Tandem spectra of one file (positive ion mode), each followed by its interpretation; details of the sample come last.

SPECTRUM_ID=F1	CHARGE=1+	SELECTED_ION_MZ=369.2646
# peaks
79.0553 / 337 C6H7+
81.0711 / 266
91.0538 / 299 C7H7+
93.0696 / 509 C7H9+
95.0856 / 999 C7H11+
107.0853 / 184 C8H11+
109.0993 / 342
119.0873 / 186
122.1064 / 181
135.1174 / 177 C10H15+
149.1368 / 191
227.1287 / 179 C12H19O4+
367.1791 / 238
367.2747 / 217
END
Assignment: Ion formula C21H37O5+; adduct and structure open. (p = 0.91). Retention 4.9 min.

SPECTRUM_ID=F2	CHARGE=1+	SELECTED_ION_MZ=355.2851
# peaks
79.0540 / 228 C6H7+
81.0698 / 999 C6H9+
91.0529 / 195
93.0700 / 459 C7H9+
95.0856 / 999 C7H11+
107.0863 / 265 C8H11+
109.1012 / 482 C8H13+
121.1019 / 587 C9H13+
133.1013 / 400 C10H13+
135.1168 / 350 C10H15+
147.1183 / 193
161.1316 / 188
259.2434 / 813 C19H31+
277.2511 / 407
END
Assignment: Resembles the [M+H]+ spectrum of Avocadene 2-acetate (C=CCCCCCCCCCCCC(O)CC(CO)OC(C)=O, m/z 329.2686); the precursor differs by +C2H2. Ion C21H39O4+, neutral C21H38O4. Reads as C2H2 more (two carbons and a double bond). Treat the relationship as a lead only. Retention 5.4 min.

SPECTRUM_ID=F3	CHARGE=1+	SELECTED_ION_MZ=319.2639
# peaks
79.0544 / 92 C6H7+
81.0697 / 162 C6H9+
87.0442 / 216 C4H7O2+
93.0694 / 106 C7H9+
95.0493 / 249 C6H7O+
95.0860 / 122 C7H11+
105.0698 / 78 C8H9+
107.0859 / 77 C8H11+
113.0600 / 999 C6H9O2+
114.0638 / 65
121.1021 / 93 C9H13+
135.1176 / 81 C10H15+
223.1696 / 78 C14H23O2+
319.2633 / 184 C21H35O2+ precursor
END
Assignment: Ion formula C21H35O2+; adduct and structure open. (p = 1.00). Retention 5.1 min.

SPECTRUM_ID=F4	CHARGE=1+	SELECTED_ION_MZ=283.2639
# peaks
83.0859 / 550 C6H11+
85.1015 / 400 C6H13+
95.0857 / 428 C7H11+
97.1010 / 473 C7H13+
121.1014 / 409 C9H13+
125.0959 / 381 C8H13O+
135.1165 / 504 C10H15+
139.1115 / 441 C9H15O+
149.1326 / 433 C11H17+
153.1273 / 455 C10H17O+
167.1433 / 313 C11H19O+
177.1639 / 399
247.2422 / 999 C18H31+
265.2538 / 758 C18H33O+
END
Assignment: Ion formula C18H35O2+; adduct and structure open. May be an in-source fragment. (p = 1.00). Retention 5.1 min.

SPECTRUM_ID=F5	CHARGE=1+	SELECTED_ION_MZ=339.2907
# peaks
79.0555 / 215
81.0706 / 999 C6H9+
82.0715 / 144
83.0862 / 542 C6H11+
95.0857 / 616 C7H11+
97.1039 / 157
107.0878 / 228
109.1019 / 688 C8H13+
110.1059 / 176
121.1037 / 274
123.1168 / 624 C9H15+
135.1165 / 422 C10H15+
279.2698 / 263 C19H35O+
320.2957 / 501
END
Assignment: Ion formula C21H39O3+; adduct and structure open. Likely class: Fatty Acyls. (p = 1.00). Retention 5.6 min.

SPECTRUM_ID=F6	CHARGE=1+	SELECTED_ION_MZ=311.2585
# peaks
79.0545 / 104 C6H7+
81.0698 / 735 C6H9+
83.0853 / 220 C6H11+
93.0710 / 97 C7H9+
95.0858 / 999 C7H11+
96.0881 / 96
97.1020 / 137 C7H13+
109.1016 / 436 C8H13+
121.1017 / 192 C9H13+
123.1173 / 200 C9H15+
135.1170 / 156 C10H15+
137.1333 / 134 C10H17+
149.1316 / 120
233.2267 / 158 C17H29+
END
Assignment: Ion formula C19H35O3+; adduct and structure open. Likely class: Fatty Acyls. (p = 1.00). Retention 5.1 min.

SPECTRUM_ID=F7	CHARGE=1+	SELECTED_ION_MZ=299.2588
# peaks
81.0704 / 449 C6H9+
83.0862 / 244 C6H11+
95.0864 / 261 C7H11+
97.1012 / 326 C7H13+
107.0846 / 145
109.1016 / 289 C8H13+
111.1171 / 229 C8H15+
123.1183 / 262
141.1282 / 999 C9H17O+
245.2267 / 369 C18H29+
253.2529 / 676 C17H33O+
263.2365 / 273 C18H31O+
281.2517 / 378
299.2594 / 899 C18H35O3+ precursor
END
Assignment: Ion formula C18H35O3+; adduct and structure open. Likely class: Fatty Acyls. (p = 1.00). Retention 5.3 min.

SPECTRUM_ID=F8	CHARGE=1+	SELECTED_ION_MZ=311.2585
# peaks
79.0540 / 224 C6H7+
81.0701 / 781 C6H9+
83.0851 / 188 C6H11+
93.0709 / 109 C7H9+
95.0851 / 999 C7H11+
97.1021 / 165 C7H13+
107.0855 / 212 C8H11+
109.1018 / 511 C8H13+
121.1005 / 210 C9H13+
123.1180 / 93 C9H15+
135.1179 / 186 C10H15+
137.1346 / 154
149.1332 / 114 C11H17+
251.2329 / 125
END
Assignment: Ion formula C19H35O3+; adduct and structure open. Likely class: Fatty Acyls. (p = 1.00). Retention 4.9 min.

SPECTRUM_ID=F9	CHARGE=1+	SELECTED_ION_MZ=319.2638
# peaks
79.0543 / 98 C6H7+
81.0704 / 128 C6H9+
87.0434 / 189 C4H7O2+
91.0545 / 75 C7H7+
93.0702 / 84 C7H9+
95.0491 / 197 C6H7O+
95.0857 / 130 C7H11+
113.0600 / 999 C6H9O2+
121.1019 / 98 C9H13+
133.1017 / 80 C10H13+
135.1183 / 75
223.1701 / 91 C14H23O2+
301.2536 / 73 C21H33O+
319.2639 / 114 C21H35O2+ precursor
END
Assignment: Ion formula C21H35O2+; adduct and structure open. (p = 1.00). Retention 5.1 min.

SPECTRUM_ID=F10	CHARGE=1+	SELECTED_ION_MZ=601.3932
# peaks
89.0594 / 16 C4H9O2+
95.0876 / 12
121.1020 / 6 C9H13+
133.0847 / 9
163.1499 / 7
171.1391 / 14 C10H19O2+
172.1421 / 15
177.1171 / 13
255.2322 / 51 C16H31O2+
283.2684 / 18
359.2937 / 9 C22H40NaO2+
457.2768 / 29 C22H42NaO8+
599.3731 / 12
601.3922 / 999 C30H58NaO10+ precursor
END
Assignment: Likely formula C30H58O10 ([M+Na]+, ion C30H58NaO10+). (p = 0.92). Retention 5.5 min.
Possible structures for C30H58O10 [M+Na]+ (probability): 0.32 CCCCCCCC(=O)OCCOCCOCCOCCOCCOCCOCCOC(=O)CCCCCCC | 0.14 CCCCC(CC)C(=O)OCCOCCOCCOCCOCCOCCOCCOC(=O)C(CC)CCCC | 0.13 CCCCCCCC(=O)OCCOCCOCCOCCOCCOCCOCCOC(=O)C(CC)CCCC | 0.41 other

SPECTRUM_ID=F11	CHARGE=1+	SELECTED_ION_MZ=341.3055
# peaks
79.0548 / 283 C6H7+
81.0703 / 718 C6H9+
83.0859 / 382 C6H11+
87.0441 / 342 C4H7O2+
93.0699 / 335 C7H9+
95.0857 / 999 C7H11+
97.1012 / 338 C7H13+
109.1011 / 679 C8H13+
121.1013 / 800 C9H13+
123.1173 / 366 C9H15+
133.1018 / 280 C10H13+
135.1170 / 578 C10H15+
287.2734 / 481 C21H35+
323.2951 / 846 C21H39O2+
END
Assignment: Likely formula C21H40O3 ([M+H]+, ion C21H41O3+). (p = 0.98). Retention 5.3 min.
Possible structures for C21H40O3 [M+H]+ (probability): 0.27 henicosa-12,15-diene-1,2,4-triol, CCCCCC=CCC=CCCCCCCCC(O)CC(O)CO | 0.05 henicosa-12,15-diene-1,2,3-triol, CCCCCC=CCC=CCCCCCCCCC(O)C(O)CO | 0.68 other

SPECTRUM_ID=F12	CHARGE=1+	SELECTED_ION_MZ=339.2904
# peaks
81.0700 / 503 C6H9+
83.0852 / 234 C6H11+
93.0706 / 370 C7H9+
95.0857 / 999 C7H11+
97.1024 / 124
109.1017 / 412 C8H13+
121.1028 / 463
135.1179 / 149 C10H15+
149.1342 / 231
219.2095 / 107
261.2559 / 118
279.2686 / 134 C19H35O+
320.2958 / 223
323.2906 / 112
END
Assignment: Ion formula C21H39O3+; adduct and structure open. Likely class: Fatty Acyls. (p = 1.00). Retention 5.6 min.

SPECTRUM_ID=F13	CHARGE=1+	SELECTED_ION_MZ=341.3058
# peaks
79.0545 / 507 C6H7+
81.0700 / 999 C6H9+
87.0446 / 313
93.0704 / 460 C7H9+
95.0857 / 908 C7H11+
97.1018 / 399 C7H13+
107.0863 / 361 C8H11+
109.1018 / 639 C8H13+
121.1014 / 800 C9H13+
123.1169 / 411 C9H15+
135.1174 / 598 C10H15+
287.2729 / 472
305.2843 / 303
323.2949 / 726 C21H39O2+
END
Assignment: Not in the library, but it fragments like MG 18:2 offset by -13.9793 = +H2 -O. Formula C21H40O3, [M+H]+. Treat the relationship as a lead only. Retention 5.2 min.

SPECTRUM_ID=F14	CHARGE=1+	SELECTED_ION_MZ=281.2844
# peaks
81.0701 / 682 C6H9+
82.0724 / 94
83.0860 / 521 C6H11+
95.0859 / 999 C7H11+
97.1026 / 455
109.1008 / 728 C8H13+
110.1045 / 85
111.1176 / 208 C8H15+
123.1162 / 288 C9H15+
124.1180 / 100
125.1335 / 236 C9H17+
137.1313 / 299
139.1480 / 100 C10H19+
281.2855 / 356
END
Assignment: Ion formula C19H37O+; adduct and structure open. (p = 1.00). Retention 5.6 min.

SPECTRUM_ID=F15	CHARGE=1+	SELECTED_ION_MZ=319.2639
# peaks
81.0706 / 136 C6H9+
87.0444 / 261 C4H7O2+
91.0542 / 95 C7H7+
93.0704 / 98 C7H9+
95.0495 / 236 C6H7O+
95.0852 / 183 C7H11+
113.0601 / 999 C6H9O2+
114.0635 / 80
121.1005 / 101 C9H13+
131.0852 / 78 C10H11+
133.1013 / 77 C10H13+
135.1169 / 97 C10H15+
245.2260 / 110 C18H29+
319.2633 / 205 C21H35O2+ precursor
END
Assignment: Ion formula C21H35O2+; adduct and structure open. (p = 1.00). Retention 5.2 min.

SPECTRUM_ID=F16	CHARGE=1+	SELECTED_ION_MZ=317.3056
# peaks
81.0699 / 631 C6H9+
83.0856 / 382 C6H11+
95.0856 / 999 C7H11+
97.1014 / 375 C7H13+
109.1016 / 680 C8H13+
110.1038 / 84
111.1167 / 281 C8H15+
123.1170 / 356 C9H15+
125.1321 / 108 C9H17+
137.1325 / 174 C10H17+
151.1488 / 91 C11H19+
255.2324 / 297 C16H31O2+
263.2727 / 134
281.2878 / 109
END
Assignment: Likely formula C19H40O3 ([M+H]+, ion C19H41O3+). (p = 0.99). Retention 5.6 min.

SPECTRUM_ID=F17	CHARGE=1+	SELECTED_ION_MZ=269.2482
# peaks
79.0543 / 382 C6H7+
81.0702 / 699 C6H9+
87.0436 / 415 C4H7O2+
93.0708 / 309 C7H9+
95.0862 / 999 C7H11+
107.0865 / 233 C8H11+
109.1008 / 462 C8H13+
121.1013 / 546 C9H13+
123.1171 / 299 C9H15+
135.1175 / 478 C10H15+
149.1325 / 238
233.2261 / 678 C17H29+
251.2375 / 323 C17H31O+
269.2481 / 634 C17H33O2+ precursor
END
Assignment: Ion formula C17H33O2+; adduct and structure open. (p = 1.00). Retention 4.4 min.

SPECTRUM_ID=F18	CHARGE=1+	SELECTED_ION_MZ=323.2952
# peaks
79.0550 / 157 C6H7+
81.0707 / 378 C6H9+
87.0443 / 326 C4H7O2+
93.0701 / 196 C7H9+
95.0858 / 470 C7H11+
109.1016 / 203 C8H13+
121.1016 / 254 C9H13+
123.1171 / 173 C9H15+
135.1172 / 183 C10H15+
149.1330 / 165 C11H17+
287.2730 / 237 C21H35+
305.2852 / 282 C21H37O+
321.2387 / 156
323.2956 / 999 C21H39O2+ precursor
END
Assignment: Ion formula C21H39O2+; adduct and structure open. (p = 1.00) Co-elutes with F13, which gives this ion as a fragment: possibly formed in the source. Retention 5.2 min.

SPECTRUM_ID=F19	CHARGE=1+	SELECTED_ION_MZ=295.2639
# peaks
79.0542 / 33
81.0680 / 54
83.0884 / 30
87.0441 / 120 C4H7O2+
91.0566 / 22
95.0491 / 301 C6H7O+
95.0858 / 58 C7H11+
105.0692 / 26
113.0601 / 999 C6H9O2+
114.0640 / 83
121.1018 / 27
135.1166 / 37
259.2376 / 22
295.2633 / 828 C19H35O2+ precursor
END
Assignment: Ion formula C19H35O2+; adduct and structure open. (p = 1.00). Retention 5.5 min.

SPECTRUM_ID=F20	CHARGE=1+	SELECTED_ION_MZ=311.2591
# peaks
79.0552 / 139 C6H7+
81.0700 / 755 C6H9+
83.0863 / 296 C6H11+
93.0720 / 156
95.0861 / 999 C7H11+
97.1018 / 137 C7H13+
107.0868 / 150
109.1017 / 627 C8H13+
121.1016 / 225 C9H13+
123.1167 / 282 C9H15+
135.1169 / 326 C10H15+
151.1480 / 132 C11H19+
233.2246 / 153
251.2381 / 152 C17H31O+
END
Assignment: Ion formula C19H35O3+; adduct and structure open. (p = 1.00). Retention 4.8 min.

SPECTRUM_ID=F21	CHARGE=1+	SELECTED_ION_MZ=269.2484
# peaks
79.0551 / 305 C6H7+
81.0693 / 290 C6H9+
85.1023 / 324 C6H13+
87.0439 / 838 C4H7O2+
93.0674 / 356
95.0859 / 407 C7H11+
97.1020 / 233 C7H13+
101.0580 / 236
111.1171 / 329 C8H15+
121.1007 / 999 C9H13+
135.1166 / 498 C10H15+
137.1341 / 259
233.2265 / 666 C17H29+
269.2485 / 683 C17H33O2+ precursor
END
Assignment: Ion formula C17H33O2+; adduct and structure open. (p = 1.00). Retention 5.0 min.

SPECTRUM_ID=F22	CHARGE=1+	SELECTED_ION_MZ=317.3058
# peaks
81.0703 / 680 C6H9+
83.0858 / 357 C6H11+
95.0856 / 999 C7H11+
96.0887 / 93
97.1012 / 459 C7H13+
109.1016 / 589 C8H13+
111.1177 / 253 C8H15+
123.1176 / 374 C9H15+
125.1334 / 113 C9H17+
137.1335 / 258 C10H17+
151.1485 / 88 C11H19+
255.2316 / 523 C16H31O2+
263.2754 / 129
281.2836 / 107 C19H37O+
END
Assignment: Likely formula C19H40O3 ([M+H]+, ion C19H41O3+). Likely class: Fatty Acyls. (p = 0.99). Retention 5.6 min.

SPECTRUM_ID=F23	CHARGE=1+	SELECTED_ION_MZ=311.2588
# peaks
79.0539 / 87 C6H7+
81.0698 / 806 C6H9+
83.0854 / 204 C6H11+
93.0697 / 131 C7H9+
95.0856 / 999 C7H11+
97.1010 / 172 C7H13+
109.1019 / 440 C8H13+
121.1016 / 256 C9H13+
123.1176 / 140 C9H15+
135.1171 / 252 C10H15+
137.1324 / 96 C10H17+
149.1330 / 127 C11H17+
233.2262 / 117 C17H29+
251.2369 / 109 C17H31O+
END
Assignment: Ion formula C19H35O3+; adduct and structure open. Likely class: Fatty Acyls. (p = 1.00). Retention 5.0 min.

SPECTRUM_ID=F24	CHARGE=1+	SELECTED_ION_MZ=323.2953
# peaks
79.0550 / 242 C6H7+
81.0704 / 561 C6H9+
83.0851 / 266 C6H11+
87.0441 / 263 C4H7O2+
93.0699 / 213 C7H9+
95.0862 / 611 C7H11+
97.1020 / 229 C7H13+
109.1017 / 313 C8H13+
121.1017 / 190 C9H13+
135.1176 / 279 C10H15+
287.2749 / 211 C21H35+
305.2854 / 256 C21H37O+
321.2391 / 414
323.2944 / 999 C21H39O2+ precursor
END
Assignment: Ion formula C21H39O2+; adduct and structure open. (p = 0.99). Retention 5.3 min.

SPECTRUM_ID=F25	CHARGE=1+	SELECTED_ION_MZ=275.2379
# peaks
81.0337 / 437 C5H5O+
81.0707 / 67 C6H9+
93.0709 / 48 C7H9+
95.0493 / 506 C6H7O+
95.0852 / 96 C7H11+
96.0565 / 68
97.1007 / 50 C7H13+
107.0485 / 228 C7H7O+
107.0829 / 41
109.1059 / 42
121.0655 / 50 C8H9O+
133.1031 / 49
149.0934 / 68
275.2373 / 999 C19H31O+ precursor
END
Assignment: Ion formula C19H31O+; adduct and structure open. (p = 0.99). Retention 5.6 min.

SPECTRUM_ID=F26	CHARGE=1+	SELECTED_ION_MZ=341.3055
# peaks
79.0546 / 309 C6H7+
81.0703 / 795 C6H9+
83.0855 / 332 C6H11+
87.0441 / 242 C4H7O2+
93.0708 / 380 C7H9+
95.0858 / 999 C7H11+
97.1014 / 243 C7H13+
107.0860 / 240 C8H11+
109.1017 / 421 C8H13+
121.1012 / 559 C9H13+
123.1176 / 268 C9H15+
135.1176 / 495 C10H15+
287.2732 / 343 C21H35+
323.2953 / 575 C21H39O2+
END
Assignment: Likely formula C21H40O3 ([M+H]+, ion C21H41O3+). (p = 0.98). Retention 5.3 min.
Possible structures for C21H40O3 [M+H]+ (probability): 0.27 henicosa-12,15-diene-1,2,4-triol, CCCCCC=CCC=CCCCCCCCC(O)CC(O)CO | 0.05 henicosa-12,15-diene-1,2,3-triol, CCCCCC=CCC=CCCCCCCCCC(O)C(O)CO | 0.68 other

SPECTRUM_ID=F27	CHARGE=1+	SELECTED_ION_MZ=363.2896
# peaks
81.0699 / 135 C6H9+
91.0534 / 76
109.1005 / 79 C8H13+
119.0864 / 203 C9H11+
135.1159 / 106
147.1176 / 195 C11H15+
151.1500 / 73
159.1160 / 136
173.1328 / 92 C13H17+
255.2327 / 999 C16H31O2+
256.2362 / 197
285.2567 / 615
286.2625 / 153
363.2892 / 106 C23H39O3+ precursor
END
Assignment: Ion formula C23H39O3+; adduct and structure open. (p = 0.93). Retention 5.6 min.
Possible structures for C23H38O3 [M+H]+ (probability): 0.05 C=CC1(C)C(O)CCC2C3(C)CCC(OC(C)=O)C(C)(C)C3CCC21C | 0.04 C=C1CCC2C(OC(C)=O)C(C3(C)CCC(C)CC3CCO)CCC12C | 0.03 CC(=O)OC1CC2C3CCC4CCCCC4(C)C3CCC2(C)C1C(C)O | 0.88 other

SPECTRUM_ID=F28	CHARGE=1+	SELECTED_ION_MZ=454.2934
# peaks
87.0429 / 32
89.0609 / 115 C4H9O2+
95.0850 / 34
109.1017 / 36
133.0870 / 98 C6H13O3+
155.0105 / 49 C3H8O5P+
216.0599 / 63
227.2011 / 285 C14H27O2+
228.2036 / 52
282.2787 / 115 C18H36NO+
313.2742 / 999 C19H37O3+
314.2790 / 140
393.2487 / 80
454.2895 / 72 C21H45NO7P+ precursor
END
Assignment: Lipid: LPE 16:0 (C21H44NO7P, [M+H]+). Retention 4.4 min.

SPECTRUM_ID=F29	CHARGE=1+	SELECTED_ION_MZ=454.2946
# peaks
95.0855 / 25
98.9834 / 23
145.1027 / 22
155.0148 / 36
173.1308 / 22
216.0682 / 69
282.2771 / 100
313.2743 / 999 C19H37O3+
314.2774 / 123
393.2426 / 101
436.2758 / 44
451.2967 / 31
452.2728 / 24
454.2931 / 90 C21H45NO7P+ precursor
END
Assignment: [M+H]+ of LPE 16:0, C21H44NO7P (rule-based lipid annotation). Retention 4.4 min.

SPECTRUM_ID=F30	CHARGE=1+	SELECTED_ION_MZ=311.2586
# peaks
81.0696 / 855 C6H9+
83.0851 / 366 C6H11+
93.0704 / 242 C7H9+
95.0859 / 999 C7H11+
96.0895 / 86
97.1026 / 271
107.0854 / 182 C8H11+
109.1011 / 481 C8H13+
121.1008 / 380 C9H13+
123.1189 / 183
135.1182 / 301
149.1317 / 93
233.2233 / 90
251.2356 / 121
END
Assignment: Ion formula C19H35O3+; adduct and structure open. Likely class: Fatty Acyls. (p = 1.00). Retention 4.8 min.

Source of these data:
Sample origin: Homo sapiens
Mass spectrometer: maXis
This injection: method: maXis QTOF LC-MS; treatment: diet with fewer than 10 types of plants
Project: American Gut Project - Subset of High vs Low Plant Eaters - MZmine Processing for FBMN
Keywords: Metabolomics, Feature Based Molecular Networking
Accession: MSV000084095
